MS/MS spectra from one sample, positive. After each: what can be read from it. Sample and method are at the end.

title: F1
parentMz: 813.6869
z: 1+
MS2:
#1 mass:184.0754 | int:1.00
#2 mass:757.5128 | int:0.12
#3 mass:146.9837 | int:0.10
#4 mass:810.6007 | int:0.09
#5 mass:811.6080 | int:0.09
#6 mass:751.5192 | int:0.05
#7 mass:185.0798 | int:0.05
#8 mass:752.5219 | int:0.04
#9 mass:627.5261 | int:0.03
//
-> Likely formula C47H93N2O6P ([M+H]+, ion C47H94N2O6P+). Likely class: Sphingolipids. Estimated probability 0.92. tR 12.9 min.
Peaks:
  146.9837 C4H4O4P+

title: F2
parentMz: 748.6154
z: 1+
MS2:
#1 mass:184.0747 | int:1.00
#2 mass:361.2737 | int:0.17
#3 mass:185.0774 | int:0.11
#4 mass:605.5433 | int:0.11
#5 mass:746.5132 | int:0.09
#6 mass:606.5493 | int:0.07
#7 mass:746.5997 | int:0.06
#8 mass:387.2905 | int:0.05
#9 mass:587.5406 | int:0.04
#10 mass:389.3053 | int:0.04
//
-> Lipid: PC O-34:0 (C42H86NO7P, [M+H]+). Sum composition; the individual chains are not resolved. tR 12.0 min.
Peaks:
  587.5406 C39H71O3+ loss of C3H16NO4P
  389.3053 C25H41O3+
  387.2905 C25H39O3+
  361.2737 C23H37O3+

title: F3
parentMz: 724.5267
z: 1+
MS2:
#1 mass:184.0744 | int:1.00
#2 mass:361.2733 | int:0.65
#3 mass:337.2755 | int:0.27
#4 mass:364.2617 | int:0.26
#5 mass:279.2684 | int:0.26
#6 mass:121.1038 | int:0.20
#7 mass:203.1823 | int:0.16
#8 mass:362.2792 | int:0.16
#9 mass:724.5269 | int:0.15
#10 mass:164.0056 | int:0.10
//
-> Ion formula C41H75NO7P+; adduct and structure open. Likely class: Glycerophospholipids. Estimated probability 0.98. tR 12.4 min.
Peaks:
  724.5269 C41H75NO7P+ (precursor)
  364.2617 C18H39NO4P+
  361.2733 C23H37O3+
  337.2755 C21H37O3+
  279.2684 C19H35O+
  203.1823 C15H23+

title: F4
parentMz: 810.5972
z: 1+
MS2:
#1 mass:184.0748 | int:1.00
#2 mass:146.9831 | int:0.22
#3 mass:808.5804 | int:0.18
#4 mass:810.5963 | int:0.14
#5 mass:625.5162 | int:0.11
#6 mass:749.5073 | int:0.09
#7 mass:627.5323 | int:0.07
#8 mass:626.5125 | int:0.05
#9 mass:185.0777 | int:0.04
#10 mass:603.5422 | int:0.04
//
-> Likely formula C46H84NO8P ([M+H]+, ion C46H85NO8P+). Likely class: Glycerophospholipids. Estimated probability 0.93. tR 12.6 min.
Peaks:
  810.5963 C46H85NO8P+ (precursor)
  625.5162 C34H74O7P+ loss of C12H11NO
  603.5422 C39H71O4+

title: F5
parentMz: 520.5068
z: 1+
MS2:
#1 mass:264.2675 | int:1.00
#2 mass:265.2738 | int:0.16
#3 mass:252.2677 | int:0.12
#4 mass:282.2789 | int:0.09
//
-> Head-group and chain ions give ceramide: Cer 18:1;O2/16:0, C34H67NO3, [M+H-H2O]+. tR 12.6 min.
Peaks:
  282.2789 C18H36NO+
  252.2677 C17H34N+

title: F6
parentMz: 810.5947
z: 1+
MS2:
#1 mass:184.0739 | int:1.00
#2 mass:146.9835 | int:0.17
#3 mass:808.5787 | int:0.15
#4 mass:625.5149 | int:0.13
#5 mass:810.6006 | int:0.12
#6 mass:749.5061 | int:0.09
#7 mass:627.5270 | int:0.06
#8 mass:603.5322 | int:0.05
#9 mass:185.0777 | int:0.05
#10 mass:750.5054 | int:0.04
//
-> Likely formula C46H84NO8P ([M+H]+, ion C46H85NO8P+). Likely class: Glycerophospholipids. Estimated probability 0.92. tR 13.0 min.
Peaks:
  810.6006 C46H85NO8P+ (precursor)
  625.5149 C34H74O7P+ loss of C12H11NO

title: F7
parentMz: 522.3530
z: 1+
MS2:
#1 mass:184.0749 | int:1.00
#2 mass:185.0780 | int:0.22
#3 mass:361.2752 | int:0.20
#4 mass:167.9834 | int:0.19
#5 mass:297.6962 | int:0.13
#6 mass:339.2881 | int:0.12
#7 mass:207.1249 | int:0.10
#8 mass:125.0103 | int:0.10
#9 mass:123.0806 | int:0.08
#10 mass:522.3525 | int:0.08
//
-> Ion formula C26H53NO7P+; adduct and structure open. Likely class: Glycerophospholipids. Estimated probability 0.92. tR 13.3 min.
Peaks:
  522.3525 C26H53NO7P+ (precursor)
  361.2752 C23H37O3+ loss of C3H16NO4P
  123.0806 C8H11O+

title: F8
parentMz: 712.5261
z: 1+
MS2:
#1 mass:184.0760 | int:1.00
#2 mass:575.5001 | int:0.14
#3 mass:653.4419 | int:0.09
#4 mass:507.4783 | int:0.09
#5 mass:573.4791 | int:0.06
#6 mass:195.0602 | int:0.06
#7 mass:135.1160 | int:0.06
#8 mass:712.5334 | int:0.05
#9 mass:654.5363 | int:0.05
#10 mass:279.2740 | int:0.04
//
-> Lipid: PC O-32:4 (C40H74NO7P, [M+H]+). tR 12.0 min.
Peaks:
  712.5334 C40H75NO7P+ (precursor)
  507.4783 C33H63O3+

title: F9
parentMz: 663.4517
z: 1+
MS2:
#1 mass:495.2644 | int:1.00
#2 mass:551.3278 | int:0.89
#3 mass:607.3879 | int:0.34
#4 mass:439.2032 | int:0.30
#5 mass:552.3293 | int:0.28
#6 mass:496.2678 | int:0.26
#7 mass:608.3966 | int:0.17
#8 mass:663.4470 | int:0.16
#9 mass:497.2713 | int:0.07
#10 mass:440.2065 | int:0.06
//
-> Tris(2,4-di-tert-butylphenyl)phosphate, C42H63O4P, [M+H]+, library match (level 2). SMILES CC(C)(C)c1cc(C(C)(C)C)ccc1OP(=O)(Oc1ccc(C(C)(C)C)cc1C(C)(C)C)Oc1ccc(C(C)(C)C)cc1C(C)(C)C. Class: Organic phosphoric acids and derivatives. tR 13.0 min.
Peaks:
  551.3278 C34H48O4P+ loss of C8H16
  495.2644 C30H40O4P+ loss of C12H24
  439.2032 C26H32O4P+

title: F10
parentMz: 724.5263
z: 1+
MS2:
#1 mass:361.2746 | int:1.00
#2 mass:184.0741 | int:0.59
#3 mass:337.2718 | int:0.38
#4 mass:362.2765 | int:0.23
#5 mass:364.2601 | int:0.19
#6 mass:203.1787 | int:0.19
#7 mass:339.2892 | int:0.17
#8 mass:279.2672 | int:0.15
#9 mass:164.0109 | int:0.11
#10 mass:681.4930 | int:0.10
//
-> Ion formula C41H75NO7P+; adduct and structure open. Likely class: Glycerophospholipids. Estimated probability 0.98. tR 11.8 min.
Peaks:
  681.4930 C39H70O7P+ loss of C2H5N
  364.2601 C18H39NO4P+
  361.2746 C23H37O3+
  339.2892 C21H39O3+
  164.0109 C4H7NO4P+

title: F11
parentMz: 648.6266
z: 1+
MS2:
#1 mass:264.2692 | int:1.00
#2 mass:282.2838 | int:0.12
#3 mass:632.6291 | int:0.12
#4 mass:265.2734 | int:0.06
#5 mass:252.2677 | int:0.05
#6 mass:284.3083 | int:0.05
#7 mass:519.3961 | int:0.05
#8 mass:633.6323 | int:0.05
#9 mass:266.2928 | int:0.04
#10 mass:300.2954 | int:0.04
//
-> Lipid: Cer 18:1;O2/24:1 (C42H81NO3, [M+H]+). tR 12.8 min.
Peaks:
  264.2692 C18H34N+
  252.2677 C17H34N+

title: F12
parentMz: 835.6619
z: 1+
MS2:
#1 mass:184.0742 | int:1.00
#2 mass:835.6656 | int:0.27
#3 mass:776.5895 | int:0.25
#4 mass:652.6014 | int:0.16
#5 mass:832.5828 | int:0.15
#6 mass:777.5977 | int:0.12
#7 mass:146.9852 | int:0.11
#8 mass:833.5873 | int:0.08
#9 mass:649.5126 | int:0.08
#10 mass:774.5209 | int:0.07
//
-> Ion formula C47H93N2NaO6P+; adduct and structure open. Likely class: Sphingolipids. Estimated probability 0.95. tR 13.2 min.
Peaks:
  835.6656 C47H93N2NaO6P+ (precursor)
  777.5977 C43H83N2NaO6P+ loss of C4H10
  146.9852 C4H4O4P+

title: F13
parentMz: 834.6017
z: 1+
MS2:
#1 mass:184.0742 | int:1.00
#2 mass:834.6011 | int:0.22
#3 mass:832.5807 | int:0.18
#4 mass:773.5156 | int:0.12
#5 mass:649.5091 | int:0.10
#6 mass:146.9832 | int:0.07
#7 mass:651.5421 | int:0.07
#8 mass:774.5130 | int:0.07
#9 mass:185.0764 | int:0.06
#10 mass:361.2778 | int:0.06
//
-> Lipid PC 40:6 (C48H84NO8P, [M+H]+); chains and positions are not fixed. Estimated probability 0.91. tR 11.9 min.
Peaks:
  834.6011 C48H85NO8P+ (precursor)
  361.2778 C23H37O3+

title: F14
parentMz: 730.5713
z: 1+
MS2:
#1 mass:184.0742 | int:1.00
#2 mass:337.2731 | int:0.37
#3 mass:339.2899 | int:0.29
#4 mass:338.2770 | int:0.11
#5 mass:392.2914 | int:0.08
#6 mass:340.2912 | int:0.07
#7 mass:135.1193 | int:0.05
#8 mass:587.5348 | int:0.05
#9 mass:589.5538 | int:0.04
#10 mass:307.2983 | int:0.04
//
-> Ion formula C41H81NO7P+; adduct and structure open. Likely class: Glycerophospholipids. Estimated probability 1.00. tR 11.8 min.
Peaks:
  392.2914 C20H43NO4P+
  339.2899 C21H39O3+
  337.2731 C21H37O3+

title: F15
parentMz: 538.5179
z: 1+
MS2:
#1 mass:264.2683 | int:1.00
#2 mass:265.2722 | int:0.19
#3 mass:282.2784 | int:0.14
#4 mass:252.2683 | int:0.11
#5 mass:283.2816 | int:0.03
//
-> Lipid: Cer 18:1;O2/16:0 (C34H67NO3, [M+H]+). tR 12.6 min.
Peaks:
  282.2784 C18H36NO+
  264.2683 C18H34N+
  252.2683 C17H34N+

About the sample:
Organism: Homo sapiens
Instrument: maXis
Material: sputum
Clinical group: cystic fibrosis
Method: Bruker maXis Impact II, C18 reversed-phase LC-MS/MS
Extract: ethyl acetate and methanol
Study: Longitudinal CF Sputum Samples
